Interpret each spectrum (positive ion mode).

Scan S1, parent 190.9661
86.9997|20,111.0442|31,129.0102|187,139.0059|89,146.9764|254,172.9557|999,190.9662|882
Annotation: C7H5Cl2O2+; most likely C7H4Cl2O2 as [M+H]+. No structure assigned. (p = 1.00). It comes off at 3 s.
Assigned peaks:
  146.9764 = C6H5Cl2+
  172.9557 = C7H3Cl2O+
  190.9662 = precursor
Candidates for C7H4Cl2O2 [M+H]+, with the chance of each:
  2,4-Dichlorobenzoic acid, O=C(O)c1ccc(Cl)cc1Cl 0.30
  2,6-dichlorobenzoic acid, O=C(O)c1c(Cl)cccc1Cl 0.10
  2,5-dichlorobenzoic acid, O=C(O)c1cc(Cl)ccc1Cl 0.09
  3,4-dichlorobenzoic acid, O=C(O)c1ccc(Cl)c(Cl)c1 0.05
  2,3-dichlorobenzoic acid, O=C(O)c1cccc(Cl)c1Cl 0.05
  none of these 0.41

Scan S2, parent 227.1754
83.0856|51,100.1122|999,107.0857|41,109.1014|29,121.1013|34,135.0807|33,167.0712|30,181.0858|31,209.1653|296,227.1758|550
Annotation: Ion formula C12H23N2O2+; adduct and structure open. (p = 1.00). It comes off at 3 s.
Assigned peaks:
  83.0856 = C6H11+
  100.1122 = C6H14N+
  107.0857 = C8H11+
  209.1653 = C12H21N2O+
  227.1758 = precursor

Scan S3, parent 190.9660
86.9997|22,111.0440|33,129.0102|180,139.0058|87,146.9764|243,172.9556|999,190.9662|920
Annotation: C7H5Cl2O2+; most likely C7H4Cl2O2 as [M+H]+. No structure assigned. Likely class: Benzene and substituted derivatives. (p = 1.00). It comes off at 8 s.
Assigned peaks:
  146.9764 = C6H5Cl2+
  172.9556 = C7H3Cl2O+
  190.9662 = precursor
Candidates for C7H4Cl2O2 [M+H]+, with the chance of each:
  2,4-Dichlorobenzoic acid, O=C(O)c1ccc(Cl)cc1Cl 0.30
  2,6-dichlorobenzoic acid, O=C(O)c1c(Cl)cccc1Cl 0.10
  2,5-dichlorobenzoic acid, O=C(O)c1cc(Cl)ccc1Cl 0.09
  3,4-dichlorobenzoic acid, O=C(O)c1ccc(Cl)c(Cl)c1 0.05
  2,3-dichlorobenzoic acid, O=C(O)c1cccc(Cl)c1Cl 0.05
  none of these 0.41

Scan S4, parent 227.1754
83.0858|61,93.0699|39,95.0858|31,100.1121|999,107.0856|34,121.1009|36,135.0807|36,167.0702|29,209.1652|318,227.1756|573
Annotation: Ion formula C12H23N2O2+; adduct and structure open. (p = 1.00). It comes off at 9 s.
Assigned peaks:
  83.0858 = C6H11+
  100.1121 = C6H14N+
  209.1652 = C12H21N2O+
  227.1756 = precursor

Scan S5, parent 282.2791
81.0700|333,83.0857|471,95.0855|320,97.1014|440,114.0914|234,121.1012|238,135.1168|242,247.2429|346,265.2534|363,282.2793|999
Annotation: Level 3: C18H35NO | [M+H]+ | FA 18:1 amide or isomer. Double-bond position and branching are not determined. It comes off at 10 s.
Assigned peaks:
  81.0700 = C6H9+
  83.0857 = C6H11+
  95.0855 = C7H11+
  97.1014 = C7H13+
  114.0914 = C6H12NO+
  135.1168 = C10H15+
  247.2429 = C18H31+
  265.2534 = C18H33O+
  282.2793 = precursor

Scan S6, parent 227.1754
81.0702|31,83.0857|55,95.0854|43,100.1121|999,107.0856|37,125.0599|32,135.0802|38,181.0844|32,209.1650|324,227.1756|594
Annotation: Ion formula C12H23N2O2+; adduct and structure open. (p = 1.00). It comes off at 14 s.
Assigned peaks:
  83.0857 = C6H11+
  95.0854 = C7H11+
  100.1121 = C6H14N+
  209.1650 = C12H21N2O+
  227.1756 = precursor

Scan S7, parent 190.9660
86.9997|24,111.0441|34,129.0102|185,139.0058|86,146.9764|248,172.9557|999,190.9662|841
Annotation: C7H5Cl2O2+; most likely C7H4Cl2O2 as [M+H]+. No structure assigned. (p = 1.00). It comes off at 18 s.
Assigned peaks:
  146.9764 = C6H5Cl2+
  172.9557 = C7H3Cl2O+
  190.9662 = precursor
Candidates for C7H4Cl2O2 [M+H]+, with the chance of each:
  2,4-Dichlorobenzoic acid, O=C(O)c1ccc(Cl)cc1Cl 0.30
  2,6-dichlorobenzoic acid, O=C(O)c1c(Cl)cccc1Cl 0.10
  2,5-dichlorobenzoic acid, O=C(O)c1cc(Cl)ccc1Cl 0.09
  3,4-dichlorobenzoic acid, O=C(O)c1ccc(Cl)c(Cl)c1 0.05
  2,3-dichlorobenzoic acid, O=C(O)c1cccc(Cl)c1Cl 0.05
  none of these 0.41

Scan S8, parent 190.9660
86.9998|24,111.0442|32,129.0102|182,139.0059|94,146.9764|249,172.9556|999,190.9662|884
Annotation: C7H5Cl2O2+; most likely C7H4Cl2O2 as [M+H]+. No structure assigned. (p = 1.00). It comes off at 23 s.
Assigned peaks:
  146.9764 = C6H5Cl2+
  172.9556 = C7H3Cl2O+
  190.9662 = precursor
Candidates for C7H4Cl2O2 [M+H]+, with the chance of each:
  2,4-Dichlorobenzoic acid, O=C(O)c1ccc(Cl)cc1Cl 0.30
  2,6-dichlorobenzoic acid, O=C(O)c1c(Cl)cccc1Cl 0.10
  2,5-dichlorobenzoic acid, O=C(O)c1cc(Cl)ccc1Cl 0.09
  3,4-dichlorobenzoic acid, O=C(O)c1ccc(Cl)c(Cl)c1 0.05
  2,3-dichlorobenzoic acid, O=C(O)c1cccc(Cl)c1Cl 0.05
  none of these 0.41

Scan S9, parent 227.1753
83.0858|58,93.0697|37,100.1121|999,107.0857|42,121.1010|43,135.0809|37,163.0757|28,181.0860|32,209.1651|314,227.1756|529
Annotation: Ion formula C12H23N2O2+; adduct and structure open. (p = 1.00). It comes off at 24 s.
Assigned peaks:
  83.0858 = C6H11+
  100.1121 = C6H14N+
  107.0857 = C8H11+
  209.1651 = C12H21N2O+
  227.1756 = precursor

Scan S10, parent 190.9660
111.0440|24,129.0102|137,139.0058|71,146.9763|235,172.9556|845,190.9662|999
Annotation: C7H5Cl2O2+; most likely C7H4Cl2O2 as [M+H]+. No structure assigned. (p = 1.00). It comes off at 28 s.
Assigned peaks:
  146.9763 = C6H5Cl2+
  172.9556 = C7H3Cl2O+
  190.9662 = precursor
Candidates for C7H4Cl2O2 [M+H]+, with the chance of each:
  2,4-Dichlorobenzoic acid, O=C(O)c1ccc(Cl)cc1Cl 0.30
  2,6-dichlorobenzoic acid, O=C(O)c1c(Cl)cccc1Cl 0.10
  2,5-dichlorobenzoic acid, O=C(O)c1cc(Cl)ccc1Cl 0.09
  3,4-dichlorobenzoic acid, O=C(O)c1ccc(Cl)c(Cl)c1 0.05
  2,3-dichlorobenzoic acid, O=C(O)c1cccc(Cl)c1Cl 0.05
  none of these 0.41

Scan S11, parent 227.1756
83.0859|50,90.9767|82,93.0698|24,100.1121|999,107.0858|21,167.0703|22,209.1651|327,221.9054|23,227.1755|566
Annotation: Ion formula C12H23N2O2+; adduct and structure open. (p = 1.00). It comes off at 29 s.
Assigned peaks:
  83.0859 = C6H11+
  100.1121 = C6H14N+
  209.1651 = C12H21N2O+
  227.1755 = precursor

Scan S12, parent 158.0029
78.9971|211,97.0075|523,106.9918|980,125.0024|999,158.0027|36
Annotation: No confident match or formula. It comes off at 33 s.

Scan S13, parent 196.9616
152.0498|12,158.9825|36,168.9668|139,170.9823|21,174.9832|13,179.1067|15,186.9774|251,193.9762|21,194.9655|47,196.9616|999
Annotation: Unassigned. It comes off at 33 s.

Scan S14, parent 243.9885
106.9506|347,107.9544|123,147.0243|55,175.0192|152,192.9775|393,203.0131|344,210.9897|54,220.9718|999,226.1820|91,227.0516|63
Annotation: Not annotated. It comes off at 36 s.

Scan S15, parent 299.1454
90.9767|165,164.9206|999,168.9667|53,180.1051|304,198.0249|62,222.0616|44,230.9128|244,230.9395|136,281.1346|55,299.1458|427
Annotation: Unassigned. It comes off at 36 s.

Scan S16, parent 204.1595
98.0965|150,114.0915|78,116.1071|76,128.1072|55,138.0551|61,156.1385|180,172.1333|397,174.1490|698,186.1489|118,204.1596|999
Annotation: Ion formula C10H22NO3+; adduct and structure open. (p = 0.99). It comes off at 42 s.
Assigned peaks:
  98.0965 = C6H12N+
  114.0915 = C6H12NO+
  116.1071 = C6H14NO+
  128.1072 = C7H14NO+
  156.1385 = C9H18NO+
  172.1333 = C9H18NO2+
  174.1490 = C9H20NO2+
  186.1489 = C10H20NO2+
  204.1596 = precursor

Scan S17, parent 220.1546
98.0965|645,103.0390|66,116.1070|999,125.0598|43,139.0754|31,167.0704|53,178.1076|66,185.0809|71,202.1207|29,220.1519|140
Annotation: Ion formula C10H22NO4+; adduct and structure open. (p = 1.00). It comes off at 43 s.
Assigned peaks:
  98.0965 = C6H12N+
  103.0390 = C4H7O3+
  116.1070 = C6H14NO+
  125.0598 = C7H9O2+
  178.1076 = C7H16NO4+

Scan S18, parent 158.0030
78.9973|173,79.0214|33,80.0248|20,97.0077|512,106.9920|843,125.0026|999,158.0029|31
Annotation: No annotation. It comes off at 44 s.

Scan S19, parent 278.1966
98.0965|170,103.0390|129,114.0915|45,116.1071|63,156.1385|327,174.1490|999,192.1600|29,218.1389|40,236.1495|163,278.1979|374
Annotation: Ion formula C13H28NO5+; adduct and structure open. (p = 0.97). It comes off at 48 s.
Assigned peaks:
  98.0965 = C6H12N+
  103.0390 = C4H7O3+
  114.0915 = C6H12NO+
  116.1071 = C6H14NO+
  156.1385 = C9H18NO+
  174.1490 = C9H20NO2+
  236.1495 = C10H22NO5+
  278.1979 = precursor

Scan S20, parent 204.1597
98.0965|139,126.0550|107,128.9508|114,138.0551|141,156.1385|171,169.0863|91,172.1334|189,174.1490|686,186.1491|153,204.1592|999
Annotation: Ion formula C10H22NO3+; adduct and structure open. (p = 0.99). It comes off at 48 s.
Assigned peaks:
  98.0965 = C6H12N+
  156.1385 = C9H18NO+
  172.1334 = C9H18NO2+
  174.1490 = C9H20NO2+
  186.1491 = C10H20NO2+
  204.1592 = precursor

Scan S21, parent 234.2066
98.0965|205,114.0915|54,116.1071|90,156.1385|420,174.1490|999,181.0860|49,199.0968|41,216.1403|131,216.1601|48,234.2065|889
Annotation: C12H28NO3+; most likely C12H27NO3 as [M+H]+. No structure assigned. (p = 0.97). It comes off at 49 s.
Assigned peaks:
  98.0965 = C6H12N+
  114.0915 = C6H12NO+
  116.1071 = C6H14NO+
  156.1385 = C9H18NO+
  174.1490 = C9H20NO2+
  234.2065 = precursor

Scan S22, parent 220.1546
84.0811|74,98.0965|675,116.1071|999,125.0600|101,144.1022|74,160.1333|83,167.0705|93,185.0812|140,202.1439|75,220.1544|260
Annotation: Ion formula probably C10H22NO4+. (p = 0.75). It comes off at 49 s.
Assigned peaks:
  84.0811 = C5H10N+
  98.0965 = C6H12N+
  116.1071 = C6H14NO+
  125.0600 = C7H9O2+
  144.1022 = C7H14NO2+
  160.1333 = C8H18NO2+
  202.1439 = C10H20NO3+
  220.1544 = precursor

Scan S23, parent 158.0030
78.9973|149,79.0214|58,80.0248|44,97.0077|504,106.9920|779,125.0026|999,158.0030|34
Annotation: No annotation. It comes off at 50 s.

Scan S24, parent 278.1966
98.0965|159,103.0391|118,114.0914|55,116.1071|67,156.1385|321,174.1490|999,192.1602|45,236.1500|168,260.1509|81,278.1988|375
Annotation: Ion formula C13H28NO5+; adduct and structure open. Likely class: Carboxylic acids and derivatives. (p = 0.97). It comes off at 53 s.
Assigned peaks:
  98.0965 = C6H12N+
  103.0391 = C4H7O3+
  114.0914 = C6H12NO+
  116.1071 = C6H14NO+
  156.1385 = C9H18NO+
  174.1490 = C9H20NO2+
  192.1602 = C9H22NO3+
  236.1500 = C10H22NO5+
  278.1988 = precursor

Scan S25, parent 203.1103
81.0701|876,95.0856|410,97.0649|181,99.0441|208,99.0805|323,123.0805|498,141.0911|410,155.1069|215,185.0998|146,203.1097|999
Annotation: Ion formula C10H19O2S+; adduct and structure open. (p = 0.98). It comes off at 53 s.
Assigned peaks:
  81.0701 = C6H9+
  95.0856 = C7H11+
  97.0649 = C6H9O+
  99.0441 = C5H7O2+
  99.0805 = C6H11O+
  141.0911 = C8H13O2+
  155.1069 = C9H15O2+
  185.0998 = C10H17OS+
  203.1097 = precursor

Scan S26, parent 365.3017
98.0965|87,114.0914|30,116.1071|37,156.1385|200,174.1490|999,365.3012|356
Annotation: C18H41N2O5+; most likely C18H40N2O5 as [M+H]+. No structure assigned. (p = 0.99). It comes off at 54 s.
Assigned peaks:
  98.0965 = C6H12N+
  156.1385 = C9H18NO+
  174.1490 = C9H20NO2+
  365.3012 = precursor
Candidates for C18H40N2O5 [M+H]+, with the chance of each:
  CC(O)CN(CC(C)O)CC(C)OC(C)CN(CC(C)O)CC(C)O 0.42
  CC(O)CN(CC(C)O)C(C)COCC(C)N(CC(C)O)CC(C)O (in silico) 0.08
  none of these 0.50

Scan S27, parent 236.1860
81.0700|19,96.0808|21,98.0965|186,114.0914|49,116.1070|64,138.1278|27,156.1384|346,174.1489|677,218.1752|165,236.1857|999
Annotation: C11H26NO4+; most likely C11H25NO4 as [M+H]+. No structure assigned. (p = 0.99). It comes off at 55 s.
Assigned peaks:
  98.0965 = C6H12N+
  114.0914 = C6H12NO+
  116.1070 = C6H14NO+
  138.1278 = C9H16N+
  156.1384 = C9H18NO+
  174.1489 = C9H20NO2+
  218.1752 = C11H24NO3+
  236.1857 = precursor
Candidates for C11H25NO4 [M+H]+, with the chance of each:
  CC(O)CN(CC(C)O)CC(C)OCCO 0.38
  none of these 0.62

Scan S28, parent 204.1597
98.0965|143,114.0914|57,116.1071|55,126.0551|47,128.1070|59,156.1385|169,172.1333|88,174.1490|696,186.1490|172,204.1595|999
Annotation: Ion formula C10H22NO3+; adduct and structure open. (p = 0.99). It comes off at 55 s.
Assigned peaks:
  98.0965 = C6H12N+
  114.0914 = C6H12NO+
  116.1071 = C6H14NO+
  128.1070 = C7H14NO+
  156.1385 = C9H18NO+
  172.1333 = C9H18NO2+
  174.1490 = C9H20NO2+
  186.1490 = C10H20NO2+
  204.1595 = precursor

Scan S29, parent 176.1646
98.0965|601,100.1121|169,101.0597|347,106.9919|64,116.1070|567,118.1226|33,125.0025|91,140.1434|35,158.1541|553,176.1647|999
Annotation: C9H22NO2+; most likely C9H21NO2 as [M+H]+. No structure assigned. (p = 0.99). It comes off at 55 s.
Assigned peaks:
  98.0965 = C6H12N+
  100.1121 = C6H14N+
  116.1070 = C6H14NO+
  118.1226 = C6H16NO+
  140.1434 = C9H18N+
  158.1541 = C9H20NO+
  176.1647 = precursor
Candidates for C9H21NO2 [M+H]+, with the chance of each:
  1-[2-hydroxypropyl(propyl)amino]propan-2-ol, CCCN(CC(C)O)CC(C)O 0.13
  none of these 0.87

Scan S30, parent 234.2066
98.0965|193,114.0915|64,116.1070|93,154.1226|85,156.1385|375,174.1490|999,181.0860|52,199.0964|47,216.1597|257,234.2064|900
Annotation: C12H28NO3+; most likely C12H27NO3 as [M+H]+. No structure assigned. Likely class: Organooxygen compounds. (p = 0.95). It comes off at 55 s.
Assigned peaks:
  98.0965 = C6H12N+
  114.0915 = C6H12NO+
  116.1070 = C6H14NO+
  154.1226 = C9H16NO+
  156.1385 = C9H18NO+
  174.1490 = C9H20NO2+
  234.2064 = precursor

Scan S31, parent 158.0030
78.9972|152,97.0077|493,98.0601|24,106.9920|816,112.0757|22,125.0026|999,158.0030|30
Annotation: Not annotated. It comes off at 58 s.

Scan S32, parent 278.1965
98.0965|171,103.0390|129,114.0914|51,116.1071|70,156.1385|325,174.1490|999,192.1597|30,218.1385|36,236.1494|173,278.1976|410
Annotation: Ion formula C13H28NO5+; adduct and structure open. Likely class: Carboxylic acids and derivatives. (p = 0.97). It comes off at 58 s.
Assigned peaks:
  98.0965 = C6H12N+
  103.0390 = C4H7O3+
  114.0914 = C6H12NO+
  116.1071 = C6H14NO+
  156.1385 = C9H18NO+
  174.1490 = C9H20NO2+
  236.1494 = C10H22NO5+
  278.1976 = precursor

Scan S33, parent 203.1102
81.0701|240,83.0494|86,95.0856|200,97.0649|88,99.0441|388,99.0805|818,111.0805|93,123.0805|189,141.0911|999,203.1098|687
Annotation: Ion formula probably C10H19O2S+. (p = 0.59). It comes off at 60 s.
Assigned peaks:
  81.0701 = C6H9+
  83.0494 = C5H7O+
  95.0856 = C7H11+
  97.0649 = C6H9O+
  99.0441 = C5H7O2+
  99.0805 = C6H11O+
  111.0805 = C7H11O+
  141.0911 = C8H13O2+
  203.1098 = precursor

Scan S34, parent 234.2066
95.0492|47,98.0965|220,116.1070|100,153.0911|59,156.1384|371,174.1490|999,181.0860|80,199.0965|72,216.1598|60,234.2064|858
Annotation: C12H28NO3+; most likely C12H27NO3 as [M+H]+. No structure assigned. Likely class: Organooxygen compounds. (p = 0.97). It comes off at 61 s.
Assigned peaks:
  95.0492 = C6H7O+
  98.0965 = C6H12N+
  116.1070 = C6H14NO+
  156.1384 = C9H18NO+
  174.1490 = C9H20NO2+
  234.2064 = precursor

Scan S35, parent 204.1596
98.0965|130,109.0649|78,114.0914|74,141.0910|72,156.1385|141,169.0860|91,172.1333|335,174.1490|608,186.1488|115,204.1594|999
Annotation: Ion formula C10H22NO3+; adduct and structure open. (p = 0.99). It comes off at 61 s.
Assigned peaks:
  98.0965 = C6H12N+
  109.0649 = C7H9O+
  114.0914 = C6H12NO+
  141.0910 = C8H13O2+
  156.1385 = C9H18NO+
  172.1333 = C9H18NO2+
  174.1490 = C9H20NO2+
  186.1488 = C10H20NO2+
  204.1594 = precursor

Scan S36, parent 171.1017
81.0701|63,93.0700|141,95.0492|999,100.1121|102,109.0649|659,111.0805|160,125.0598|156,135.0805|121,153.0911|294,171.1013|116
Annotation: Ion formula C9H15O3+; adduct and structure open. (p = 1.00). It comes off at 61 s.
Assigned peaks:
  81.0701 = C6H9+
  93.0700 = C7H9+
  95.0492 = C6H7O+
  109.0649 = C7H9O+
  111.0805 = C7H11O+
  125.0598 = C7H9O2+
  153.0911 = C9H13O2+
  171.1013 = precursor
Candidates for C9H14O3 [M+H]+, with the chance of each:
  nonane-2,5,8-trione, CC(=O)CCC(=O)CCC(C)=O 0.11
  none of these 0.89

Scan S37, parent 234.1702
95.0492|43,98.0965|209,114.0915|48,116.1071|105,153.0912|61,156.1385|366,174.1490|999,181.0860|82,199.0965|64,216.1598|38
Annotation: Ion formula C11H24NO4+; adduct and structure open. (p = 1.00). It comes off at 62 s.
Assigned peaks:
  95.0492 = C6H7O+
  98.0965 = C6H12N+
  114.0915 = C6H12NO+
  116.1071 = C6H14NO+
  153.0912 = C9H13O2+
  156.1385 = C9H18NO+
  174.1490 = C9H20NO2+

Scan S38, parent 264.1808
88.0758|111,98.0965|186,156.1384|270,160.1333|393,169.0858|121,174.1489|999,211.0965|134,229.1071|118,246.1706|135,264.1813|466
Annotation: Ion formula probably C12H26NO5+. (p = 0.84). It comes off at 62 s.
Assigned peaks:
  88.0758 = C4H10NO+
  98.0965 = C6H12N+
  156.1384 = C9H18NO+
  160.1333 = C8H18NO2+
  169.0858 = C9H13O3+
  174.1489 = C9H20NO2+
  246.1706 = C12H24NO4+
  264.1813 = precursor

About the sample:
Source given for the study: environmental samples
Instrument: Q Exactive
Study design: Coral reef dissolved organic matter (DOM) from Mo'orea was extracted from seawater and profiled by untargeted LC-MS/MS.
Material: seawater DOM (PPL extract)
Setting: coral reef, Mo'orea
Method: Q Exactive LC-MS/MS, PPL extract
Title: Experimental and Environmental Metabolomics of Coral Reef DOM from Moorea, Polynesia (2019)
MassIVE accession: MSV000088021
